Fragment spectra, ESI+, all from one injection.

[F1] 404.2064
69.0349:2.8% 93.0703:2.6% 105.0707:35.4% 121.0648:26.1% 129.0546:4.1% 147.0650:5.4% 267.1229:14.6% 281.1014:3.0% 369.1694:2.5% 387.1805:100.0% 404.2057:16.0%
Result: Ion C22H30NO6+, likely [M+NH4]+ of C22H26O6; structure open. Confidence 0.99. RT = 30 s.
Fragment ions: 105.0707: C8H9+; 121.0648: C8H9O+; 129.0546: C6H9O3+; 147.0650: C6H11O4+; 267.1229: C14H19O5+ loss of C8H11NO; 387.1805: C22H27O6+ loss of NH3; 404.2057: precursor
Structure candidates for C22H26O6 [M+NH4]+, most likely first: Cc1ccc(C2OC3COC(c4ccc(C)cc4)OC3C(C(O)CO)O2)cc1 0.47; Cc1cccc(C2OC3COC(c4cccc(C)c4)OC3C(C(O)CO)O2)c1 0.06; Cc1ccccc1C1OC2COC(c3ccccc3C)OC2C(C(O)CO)O1 0.05; Cc1ccc(C2OCC(C3OC(c4ccc(C)cc4)OC3C(O)CO)O2)cc1 0.04; other 0.38

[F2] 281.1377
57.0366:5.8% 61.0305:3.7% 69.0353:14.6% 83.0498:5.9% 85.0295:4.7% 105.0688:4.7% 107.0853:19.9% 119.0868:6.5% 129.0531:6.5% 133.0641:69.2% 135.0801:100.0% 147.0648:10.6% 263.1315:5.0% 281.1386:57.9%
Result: Composition C15H21O5+; not identified further. Confidence 0.99. RT = 45 s.
Fragment ions: 83.0498: C5H7O+ loss of C10H14O4; 85.0295: C4H5O2+ loss of C11H16O3; 107.0853: C8H11+ loss of C7H10O5; 119.0868: C9H11+ loss of C6H10O5; 133.0641: C9H9O+ loss of C6H12O4; 135.0801: C9H11O+ loss of C6H10O4; 147.0648: C6H11O4+ loss of C9H10O; 281.1386: precursor

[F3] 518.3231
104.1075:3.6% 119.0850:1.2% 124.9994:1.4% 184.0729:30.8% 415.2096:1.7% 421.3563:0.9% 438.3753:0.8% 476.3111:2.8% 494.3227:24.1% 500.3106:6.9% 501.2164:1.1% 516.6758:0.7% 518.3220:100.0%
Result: Fragments are those of a lysophosphatidylcholine. Mass fits LPC 18:3, C26H48NO7P, as [M+H]+. RT = 67 s.
Fragment ions: 104.1075: C5H14NO+; 119.0850: C9H11+; 124.9994: C2H6O4P+; 184.0729: C5H15NO4P+; 476.3111: C24H47NO6P+ loss of C2H2O; 500.3106: C26H47NO6P+ loss of H2O; 518.3220: precursor

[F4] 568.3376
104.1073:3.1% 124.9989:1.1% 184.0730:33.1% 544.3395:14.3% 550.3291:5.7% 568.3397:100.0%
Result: Level 3: LPC 22:6 | C30H50NO7P | [M+H]+. The chain is known only by its carbons and double bonds. RT = 70 s.
Fragment ions: 104.1073: C5H14NO+; 184.0730: C5H15NO4P+; 550.3291: C30H49NO6P+ loss of H2O; 568.3397: precursor

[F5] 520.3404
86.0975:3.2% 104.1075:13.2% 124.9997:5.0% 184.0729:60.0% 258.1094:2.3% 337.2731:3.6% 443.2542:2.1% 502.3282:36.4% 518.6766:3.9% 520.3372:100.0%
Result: Fragments are those of a lysophosphatidylcholine. Mass fits LPC 18:2, C26H50NO7P, as [M+H]+. RT = 78 s.
Fragment ions: 86.0975: C5H12N+; 104.1075: C5H14NO+; 124.9997: C2H6O4P+; 184.0729: C5H15NO4P+; 337.2731: C21H37O3+ loss of C5H14NO4P; 502.3282: C26H49NO6P+ loss of H2O; 520.3372: precursor

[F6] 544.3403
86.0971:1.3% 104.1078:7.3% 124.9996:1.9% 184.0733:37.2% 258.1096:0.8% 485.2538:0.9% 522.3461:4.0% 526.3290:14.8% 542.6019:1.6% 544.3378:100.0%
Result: Lipid: LPC 20:4 (C28H50NO7P, [M+H]+). RT = 78 s.
Fragment ions: 104.1078: C5H14NO+; 124.9996: C2H6O4P+; 184.0733: C5H15NO4P+; 526.3290: C28H49NO6P+ loss of H2O; 544.3378: precursor

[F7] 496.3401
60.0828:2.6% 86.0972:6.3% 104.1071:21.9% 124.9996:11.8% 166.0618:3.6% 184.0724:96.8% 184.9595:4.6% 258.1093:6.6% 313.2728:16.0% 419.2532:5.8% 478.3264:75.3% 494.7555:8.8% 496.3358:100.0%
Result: Lipid: LPC 16:0 (C24H50NO7P, [M+H]+). Branching and the place of the chain on the backbone are not determined. RT = 94 s.
Fragment ions: 86.0972: C5H12N+; 104.1071: C5H14NO+; 124.9996: C2H6O4P+; 184.0724: C5H15NO4P+; 258.1093: C8H21NO6P+; 313.2728: C19H37O3+ loss of C5H14NO4P; 419.2532: C21H40O6P+ loss of C3H11NO; 478.3264: C24H49NO6P+ loss of H2O; 496.3358: precursor

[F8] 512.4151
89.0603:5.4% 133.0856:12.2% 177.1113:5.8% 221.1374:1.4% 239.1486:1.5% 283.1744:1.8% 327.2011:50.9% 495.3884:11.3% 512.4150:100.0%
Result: Ion C26H58NO8+, likely [M+NH4]+ of C26H54O8; structure open. Class: Organooxygen compounds. Confidence 0.97. RT = 99 s.
Fragment ions: 89.0603: C4H9O2+; 133.0856: C6H13O3+; 177.1113: C8H17O4+; 327.2011: C14H31O8+ loss of C12H27N; 495.3884: C26H55O8+ loss of NH3; 512.4150: precursor
Structure candidates for C26H54O8 [M+NH4]+, most likely first: Dodecylheptaglycol, CCCCCCCCCCCCOCCOCCOCCOCCOCCOCCOCCO 0.18; CCCCCCCCCCC(C)OCCOCCOCCOCCOCCOCCOCCO (in silico) 0.07; CCCCCCCC(CCCC)OCCOCCOCCOCCOCCOCCOCCO 0.06; other 0.69

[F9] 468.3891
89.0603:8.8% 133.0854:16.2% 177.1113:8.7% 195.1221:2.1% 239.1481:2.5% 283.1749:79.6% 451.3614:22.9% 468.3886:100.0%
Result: Ion C24H54NO7+, likely [M+NH4]+ of C24H50O7; structure open. Class: Organooxygen compounds. Confidence 0.98. RT = 101 s.
Fragment ions: 283.1749: C12H27O7+ loss of C12H27N; 451.3614: C24H51O7+ loss of NH3; 468.3886: precursor
Structure candidates for C24H50O7 [M+NH4]+, most likely first: Hexaethylene glycol monododecyl ether, CCCCCCCCCCCCOCCOCCOCCOCCOCCOCCO 0.45; CCCCCCCCCCC(C)OCCOCCOCCOCCOCCOCCO (in silico) 0.04; CCCCCCCC(CCCC)OCCOCCOCCOCCOCCOCCO 0.03; other 0.48

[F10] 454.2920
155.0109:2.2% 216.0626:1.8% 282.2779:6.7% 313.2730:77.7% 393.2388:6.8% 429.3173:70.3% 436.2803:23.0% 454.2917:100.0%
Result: Level 3: LPE 16:0 | C21H44NO7P | [M+H]+. RT = 104 s.
Fragment ions: 282.2779: C18H36NO+ loss of C3H9O6P; 313.2730: C19H37O3+ loss of C2H8NO4P; 393.2388: C19H38O6P+ loss of C2H7NO; 436.2803: C21H43NO6P+ loss of H2O; 454.2917: precursor

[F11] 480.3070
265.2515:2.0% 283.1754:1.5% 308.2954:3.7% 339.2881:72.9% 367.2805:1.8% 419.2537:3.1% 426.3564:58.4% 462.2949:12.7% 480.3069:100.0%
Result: [M+H]+ of LPE 18:1, C23H46NO7P (rule-based lipid annotation). The chain is known only by its carbons and double bonds. RT = 107 s.
Fragment ions: 308.2954: C20H38NO+ loss of C3H9O6P; 339.2881: C21H39O3+ loss of C2H8NO4P; 419.2537: C21H40O6P+ loss of C2H7NO; 480.3069: precursor

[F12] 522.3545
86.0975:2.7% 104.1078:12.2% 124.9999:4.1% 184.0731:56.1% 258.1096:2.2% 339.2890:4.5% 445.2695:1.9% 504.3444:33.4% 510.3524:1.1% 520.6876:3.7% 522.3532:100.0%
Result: [M+H]+ of LPC 18:1, C26H52NO7P (rule-based lipid annotation). RT = 109 s.
Fragment ions: 86.0975: C5H12N+; 104.1078: C5H14NO+; 124.9999: C2H6O4P+; 184.0731: C5H15NO4P+; 339.2890: C21H39O3+ loss of C5H14NO4P; 504.3444: C26H51NO6P+ loss of H2O; 522.3532: precursor

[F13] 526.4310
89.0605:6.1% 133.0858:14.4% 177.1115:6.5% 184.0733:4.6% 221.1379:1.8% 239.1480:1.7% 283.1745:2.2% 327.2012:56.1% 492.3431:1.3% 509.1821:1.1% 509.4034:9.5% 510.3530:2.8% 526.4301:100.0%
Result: Ion C27H60NO8+, likely [M+NH4]+ of C27H56O8; structure open. Class: Organooxygen compounds. Confidence 0.91. RT = 119 s.
Fragment ions: 327.2012: C14H31O8+ loss of C13H29N; 509.4034: C27H57O8+ loss of NH3; 526.4301: precursor

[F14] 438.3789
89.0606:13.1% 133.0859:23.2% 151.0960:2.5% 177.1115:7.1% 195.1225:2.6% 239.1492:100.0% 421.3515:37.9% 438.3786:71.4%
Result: Ion C23H52NO6+, likely [M+NH4]+ of C23H48O6; structure open. Class: Organooxygen compounds. Confidence 0.98. RT = 126 s.
Fragment ions: 239.1492: C10H23O6+ loss of C13H29N; 421.3515: C23H49O6+ loss of NH3; 438.3786: precursor
Structure candidates for C23H48O6 [M+NH4]+, most likely first: 2-[2-[2-[2-(2-tridecoxyethoxy)ethoxy]ethoxy]ethoxy]ethanol, CCCCCCCCCCCCCOCCOCCOCCOCCOCCO 0.20; CCCCCCCCCCCC(C)OCCOCCOCCOCCOCCO (in silico) 0.08; CC(C)CC(C)CCCC(C)CCOCCOCCOCCOCCOCCO 0.03; other 0.69

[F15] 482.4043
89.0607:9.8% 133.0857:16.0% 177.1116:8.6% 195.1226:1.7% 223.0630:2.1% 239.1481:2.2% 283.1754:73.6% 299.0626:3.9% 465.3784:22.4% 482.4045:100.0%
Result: Ion C25H56NO7+, likely [M+NH4]+ of C25H52O7; structure open. Class: Organooxygen compounds. Confidence 0.94. RT = 127 s.
Fragment ions: 283.1754: C12H27O7+ loss of C13H29N; 465.3784: C25H53O7+ loss of NH3; 482.4045: precursor
Structure candidates for C25H52O7 [M+NH4]+, most likely first: CCCCCCCCCCCCCOCCOCCOCCOCCOCCOCCO 0.22; CCCCCCCCCCCC(C)OCCOCCOCCOCCOCCOCCO (in silico) 0.10; other 0.68

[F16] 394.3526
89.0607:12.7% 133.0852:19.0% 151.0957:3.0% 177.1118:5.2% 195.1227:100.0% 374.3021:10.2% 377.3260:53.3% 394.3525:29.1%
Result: Ion C21H48NO5+, likely [M+NH4]+ of C21H44O5; structure open. Class: Organooxygen compounds. Confidence 0.95. RT = 129 s.
Fragment ions: 195.1227: C8H19O5+ loss of C13H29N; 377.3260: C21H45O5+ loss of NH3; 394.3525: precursor
Structure candidates for C21H44O5 [M+NH4]+, most likely first: 2-[2-[2-(2-tridecoxyethoxy)ethoxy]ethoxy]ethanol, CCCCCCCCCCCCCOCCOCCOCCOCCO 0.26; 2-[2-[2-[2-(11-methyldodecoxy)ethoxy]ethoxy]ethoxy]ethanol, CC(C)CCCCCCCCCCOCCOCCOCCOCCO 0.03; other 0.71

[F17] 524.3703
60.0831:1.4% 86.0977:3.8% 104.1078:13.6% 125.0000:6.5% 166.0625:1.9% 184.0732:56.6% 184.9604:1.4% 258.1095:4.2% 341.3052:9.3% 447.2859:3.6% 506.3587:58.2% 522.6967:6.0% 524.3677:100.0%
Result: Level 3: LPC 18:0 | C26H54NO7P | [M+H]+. RT = 142 s.
Fragment ions: 104.1078: C5H14NO+; 125.0000: C2H6O4P+; 184.0732: C5H15NO4P+; 258.1095: C8H21NO6P+; 341.3052: C21H41O3+ loss of C5H14NO4P; 447.2859: C23H44O6P+ loss of C3H11NO; 506.3587: C26H53NO6P+ loss of H2O; 524.3677: precursor

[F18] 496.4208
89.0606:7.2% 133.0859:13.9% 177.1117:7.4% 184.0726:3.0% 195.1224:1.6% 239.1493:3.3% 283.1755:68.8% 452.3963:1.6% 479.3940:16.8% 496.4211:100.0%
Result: Ion C26H58NO7+, likely [M+NH4]+ of C26H54O7; structure open. Class: Organooxygen compounds. Confidence 0.99. RT = 147 s.
Fragment ions: 239.1493: C10H23O6+; 283.1755: C12H27O7+; 479.3940: C26H55O7+ loss of NH3; 496.4211: precursor
Structure candidates for C26H54O7 [M+NH4]+, most likely first: 3,6,9,12,15,18-Hexaoxadotriacontan-1-ol, CCCCCCCCCCCCCCOCCOCCOCCOCCOCCOCCO 0.30; CCCCCCCCCCCCC(C)OCCOCCOCCOCCOCCOCCO (in silico) 0.07; other 0.63

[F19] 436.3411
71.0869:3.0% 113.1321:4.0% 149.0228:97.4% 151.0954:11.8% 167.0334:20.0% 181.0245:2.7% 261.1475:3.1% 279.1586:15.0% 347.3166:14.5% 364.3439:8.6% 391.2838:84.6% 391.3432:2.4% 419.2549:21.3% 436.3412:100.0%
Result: Ion C26H46NO4+, likely [M+NH4]+ of C26H42O4; structure open. Class: Benzene and substituted derivatives. Confidence 0.92. RT = 166 s.
Fragment ions: 113.1321: C8H17+; 149.0228: C8H5O3+; 167.0334: C8H7O4+; 279.1586: C16H23O4+ loss of C10H23N; 347.3166: C20H43O4+ loss of C6H3N; 391.2838: C24H39O4+ loss of C2H7N; 436.3412: precursor

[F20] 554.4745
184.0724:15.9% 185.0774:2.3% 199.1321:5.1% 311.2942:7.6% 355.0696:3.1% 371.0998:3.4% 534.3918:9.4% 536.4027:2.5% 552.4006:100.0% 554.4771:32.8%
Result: Unassigned. RT = 200 s

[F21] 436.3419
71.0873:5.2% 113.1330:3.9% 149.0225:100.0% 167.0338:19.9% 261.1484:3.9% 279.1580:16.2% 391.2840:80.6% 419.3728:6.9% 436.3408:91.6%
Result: Ion C26H46NO4+, likely [M+NH4]+ of C26H42O4; structure open. Class: Benzene and substituted derivatives. Confidence 0.94. RT = 219 s.
Fragment ions: 149.0225: C8H5O3+; 167.0338: C8H7O4+; 279.1580: C16H23O4+ loss of C10H23N; 391.2840: C24H39O4+ loss of C2H7N; 436.3408: precursor

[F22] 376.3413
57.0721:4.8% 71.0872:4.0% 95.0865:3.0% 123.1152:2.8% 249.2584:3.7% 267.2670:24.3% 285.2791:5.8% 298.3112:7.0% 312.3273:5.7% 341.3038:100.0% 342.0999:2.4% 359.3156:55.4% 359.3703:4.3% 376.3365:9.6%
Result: Ion C21H46NO4+, likely [M+NH4]+ of C21H42O4; structure open. Class: Glycerolipids. Confidence 0.99. RT = 224 s.
Fragment ions: 267.2670: C18H35O+ loss of C3H11NO3; 285.2791: C18H37O2+ loss of C3H9NO2; 298.3112: C19H40NO+ loss of C2H6O3; 312.3273: C20H42NO+ loss of CH2O2 + H2O; 341.3038: C21H41O3+ loss of H2O + NH3; 359.3156: C21H43O4+ loss of NH3

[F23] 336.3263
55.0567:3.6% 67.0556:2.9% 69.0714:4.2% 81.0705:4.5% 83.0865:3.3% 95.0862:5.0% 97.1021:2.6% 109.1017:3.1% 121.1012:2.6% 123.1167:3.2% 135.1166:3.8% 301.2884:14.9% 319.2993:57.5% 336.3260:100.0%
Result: Composition C22H42NO+; not identified further. Confidence 0.99. RT = 232 s.
Fragment ions: 81.0705: C6H9+; 83.0865: C6H11+; 95.0862: C7H11+; 97.1021: C7H13+; 109.1017: C8H13+; 121.1012: C9H13+; 123.1167: C9H15+; 135.1166: C10H15+; 301.2884: C22H37+ loss of H2O + NH3; 319.2993: C22H39O+ loss of NH3; 336.3260: precursor

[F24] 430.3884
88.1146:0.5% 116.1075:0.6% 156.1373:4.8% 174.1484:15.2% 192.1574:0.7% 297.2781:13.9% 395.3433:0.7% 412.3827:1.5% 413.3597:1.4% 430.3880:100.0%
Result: Ion C25H52NO4+, likely [M+H]+ of C25H51NO4; structure open. Class: Fatty Acyls. Confidence 0.98. RT = 260 s.
Fragment ions: 116.1075: C6H14NO+; 156.1373: C9H18NO+; 174.1484: C9H20NO2+; 297.2781: C19H37O2+ loss of C6H15NO2; 430.3880: precursor
Structure candidates for C25H51NO4 [M+H]+, most likely first: CCCCCCCCCCCCCCCC(=O)OC(C)CN(CC(C)O)CC(C)O (in silico) 0.17; other 0.83

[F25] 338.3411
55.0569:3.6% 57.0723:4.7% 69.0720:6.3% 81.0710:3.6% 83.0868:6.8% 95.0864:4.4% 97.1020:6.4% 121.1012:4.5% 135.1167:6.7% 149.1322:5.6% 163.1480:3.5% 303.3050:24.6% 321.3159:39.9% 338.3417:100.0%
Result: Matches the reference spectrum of FA 22:1 amide: C22H43NO, ion [M+H]+. Belongs to fatty acid amide. RT = 270 s.
Fragment ions: 81.0710: C6H9+; 83.0868: C6H11+; 95.0864: C7H11+; 97.1020: C7H13+; 121.1012: C9H13+; 135.1167: C10H15+; 149.1322: C11H17+ loss of C11H27NO; 163.1480: C12H19+ loss of C10H25NO; 303.3050: C22H39+ loss of H2O + NH3; 321.3159: C22H41O+ loss of NH3; 338.3417: precursor

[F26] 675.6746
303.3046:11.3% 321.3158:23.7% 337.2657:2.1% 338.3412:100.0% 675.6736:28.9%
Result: Composition C44H87N2O2+; not identified further. Class: Fatty Acyls. Confidence 0.98. RT = 271 s.
Fragment ions: 303.3046: C22H39+; 321.3158: C22H41O+; 338.3412: C22H44NO+; 675.6736: precursor

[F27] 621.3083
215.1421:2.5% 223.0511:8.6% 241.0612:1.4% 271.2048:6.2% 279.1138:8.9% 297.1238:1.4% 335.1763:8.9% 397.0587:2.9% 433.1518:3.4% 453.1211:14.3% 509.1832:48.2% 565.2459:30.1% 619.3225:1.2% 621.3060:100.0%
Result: Ion C33H51O7P2+, likely [M+H]+ of C33H50O7P2; structure open. Class: Benzene and substituted derivatives. Confidence 0.94. RT = 281 s.
Fragment ions: 215.1421: C15H19O+; 271.2048: C19H27O+; 397.0587: C17H19O7P2+; 433.1518: C19H31O7P2+ loss of C14H20; 453.1211: C21H27O7P2+ loss of C12H24; 509.1832: C25H35O7P2+ loss of C8H16; 565.2459: C29H43O7P2+ loss of C4H8; 621.3060: precursor
Structure candidates for C33H50O7P2 [M+H]+, most likely first: CC(C)(C)c1ccc(OP2OCC3(CO2)COP(=O)(Oc2ccc(C(C)(C)C)cc2C(C)(C)C)OC3)c(C(C)(C)C)c1 0.30; CC(C)(C)c1ccc(OP2(=O)OCC3(CO2)COP(=O)(c2ccc(C(C)(C)C)cc2C(C)(C)C)OC3)c(C(C)(C)C)c1 (in silico) 0.04; other 0.66

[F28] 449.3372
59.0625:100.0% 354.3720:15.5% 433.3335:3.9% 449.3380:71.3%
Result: No confident match or formula. RT = 305 s

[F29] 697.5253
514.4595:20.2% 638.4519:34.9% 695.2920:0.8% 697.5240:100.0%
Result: Lipid SM 32:1;O2 (C37H75N2O6P, [M+Na]+); chains and positions are not fixed. Confidence 0.96. RT = 307 s.
Fragment ions: 638.4519: C34H66NNaO6P+ loss of C3H9N; 697.5240: precursor

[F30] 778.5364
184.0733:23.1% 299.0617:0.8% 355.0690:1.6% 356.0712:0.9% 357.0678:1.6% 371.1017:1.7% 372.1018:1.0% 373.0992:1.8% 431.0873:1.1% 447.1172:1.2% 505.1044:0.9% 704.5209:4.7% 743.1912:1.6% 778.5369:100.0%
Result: Level 3: PC 36:6 | C44H76NO8P | [M+H]+. RT = 331 s.
Fragment ions: 184.0733: C5H15NO4P+; 778.5369: precursor

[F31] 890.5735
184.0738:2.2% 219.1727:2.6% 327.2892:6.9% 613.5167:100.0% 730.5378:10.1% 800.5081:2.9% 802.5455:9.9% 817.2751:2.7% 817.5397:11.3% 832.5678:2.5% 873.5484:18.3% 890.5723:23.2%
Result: phosphatidylinositol; PI 37:4; C46H81O13P; [M+NH4]+. Only the total of carbons and double bonds is known. RT = 336 s.
Fragment ions: 327.2892: C20H39O3+; 613.5167: C40H69O4+; 730.5378: C40H77NO8P+ loss of C6H8O5; 873.5484: C46H82O13P+ loss of NH3; 890.5723: precursor

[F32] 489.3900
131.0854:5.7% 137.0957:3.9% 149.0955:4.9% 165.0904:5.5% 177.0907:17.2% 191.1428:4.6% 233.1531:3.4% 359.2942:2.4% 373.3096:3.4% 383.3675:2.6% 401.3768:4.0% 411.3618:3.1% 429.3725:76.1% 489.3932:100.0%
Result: Composition C31H53O4+; not identified further. Confidence 0.98. RT = 347 s.
Fragment ions: 131.0854: C10H11+; 137.0957: C9H13O+; 149.0955: C10H13O+; 165.0904: C10H13O2+; 177.0907: C11H13O2+; 191.1428: C13H19O+; 233.1531: C15H21O2+; 373.3096: C25H41O2+ loss of C6H12O2; 401.3768: C28H49O+ loss of C3H4O3; 411.3618: C29H47O+ loss of C2H6O3; 429.3725: C29H49O2+ loss of C2H4O2; 489.3932: precursor

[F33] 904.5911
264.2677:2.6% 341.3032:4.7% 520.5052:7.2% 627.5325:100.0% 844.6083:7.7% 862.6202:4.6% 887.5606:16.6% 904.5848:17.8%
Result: Fragments are those of a phosphatidylinositol. Mass fits PI 38:4, C47H83O13P, as [M+NH4]+. Only the total of carbons and double bonds is known. RT = 354 s.
Fragment ions: 341.3032: C21H41O3+; 627.5325: C41H71O4+; 887.5606: C47H84O13P+ loss of NH3; 904.5848: precursor

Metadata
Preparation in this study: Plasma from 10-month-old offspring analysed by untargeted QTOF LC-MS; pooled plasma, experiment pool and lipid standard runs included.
Sample: run type: pooled QC
Project: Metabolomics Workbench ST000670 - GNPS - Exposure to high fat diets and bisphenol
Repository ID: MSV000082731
